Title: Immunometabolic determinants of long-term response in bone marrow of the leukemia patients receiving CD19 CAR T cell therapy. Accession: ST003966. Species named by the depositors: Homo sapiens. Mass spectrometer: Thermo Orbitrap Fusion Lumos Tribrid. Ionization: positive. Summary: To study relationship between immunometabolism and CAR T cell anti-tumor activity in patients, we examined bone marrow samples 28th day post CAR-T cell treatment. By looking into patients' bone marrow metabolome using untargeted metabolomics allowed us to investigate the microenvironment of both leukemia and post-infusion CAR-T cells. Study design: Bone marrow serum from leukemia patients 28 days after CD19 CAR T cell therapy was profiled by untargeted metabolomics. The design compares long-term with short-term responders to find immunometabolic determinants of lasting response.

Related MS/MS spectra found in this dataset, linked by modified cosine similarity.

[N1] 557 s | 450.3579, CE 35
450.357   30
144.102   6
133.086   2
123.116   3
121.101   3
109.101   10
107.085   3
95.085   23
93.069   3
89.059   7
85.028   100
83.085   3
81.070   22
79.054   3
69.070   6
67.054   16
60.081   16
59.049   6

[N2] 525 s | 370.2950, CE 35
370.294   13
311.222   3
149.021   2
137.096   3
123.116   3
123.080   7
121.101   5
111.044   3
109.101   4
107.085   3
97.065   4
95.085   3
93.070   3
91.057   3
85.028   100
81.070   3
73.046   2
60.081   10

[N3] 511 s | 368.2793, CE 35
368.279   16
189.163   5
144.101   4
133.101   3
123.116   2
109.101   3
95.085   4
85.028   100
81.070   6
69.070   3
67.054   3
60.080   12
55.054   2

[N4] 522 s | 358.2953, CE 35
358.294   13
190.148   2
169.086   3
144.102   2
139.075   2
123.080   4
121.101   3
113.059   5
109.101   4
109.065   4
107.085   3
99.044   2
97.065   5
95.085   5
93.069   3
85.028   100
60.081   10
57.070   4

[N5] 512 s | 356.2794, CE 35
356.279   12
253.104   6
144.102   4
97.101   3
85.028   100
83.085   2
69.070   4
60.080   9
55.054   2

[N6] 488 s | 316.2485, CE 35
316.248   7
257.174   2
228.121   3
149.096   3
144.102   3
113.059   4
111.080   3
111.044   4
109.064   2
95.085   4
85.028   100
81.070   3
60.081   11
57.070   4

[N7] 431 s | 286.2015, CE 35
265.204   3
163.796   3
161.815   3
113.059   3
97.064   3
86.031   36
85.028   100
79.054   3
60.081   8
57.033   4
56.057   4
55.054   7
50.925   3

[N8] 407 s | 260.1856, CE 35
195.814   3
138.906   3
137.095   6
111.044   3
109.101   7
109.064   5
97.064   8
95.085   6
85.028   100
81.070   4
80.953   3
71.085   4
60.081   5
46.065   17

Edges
N3 = N5 +C (12.000)
N5 = N6 +C3H4 (40.031)
N4 = N5 +H2 (2.016)
N2 = N5 +CH2 (14.016)
N5 = N8 +C7H12 (96.094)
N5 = N7 +C5H10 (70.078)
N1 = N3 +C6H10 (82.079)

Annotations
N5: Fragments: 85.028 C4H5O2+, 60.080 C3H10N+. [M+H]+ of CAR 13:1, C20H37NO4 (rule-based lipid annotation).
N3: Peaks explained: 85.028 C4H5O2+, 60.080 C3H10N+. The ion is C21H38NO4+. Confidence 1.00.
N6: Fragments: 113.059 C6H9O2+, 85.028 C4H5O2+, 60.081 C3H10N+. Level 3: CAR 10:0 | C17H33NO4 | [M+H]+. The spectrum gives chain length, not branching or attachment site.
N4: The ion is C20H40NO4+. Likely class: Fatty Acyls.
N2: Level 3: CAR 14:1 | C21H39NO4 | [M+H]+.
N8: Main product ions: 97.064 C6H9O+, 85.028 C4H5O2+, 46.065 C2H8N+. The ion is C13H26NO4+. Likely class: Fatty Acyls. Confidence 1.00.
N7: The ion is C15H28NO4+. Likely class: Fatty Acyls.
N1: The ion is C27H48NO4+.
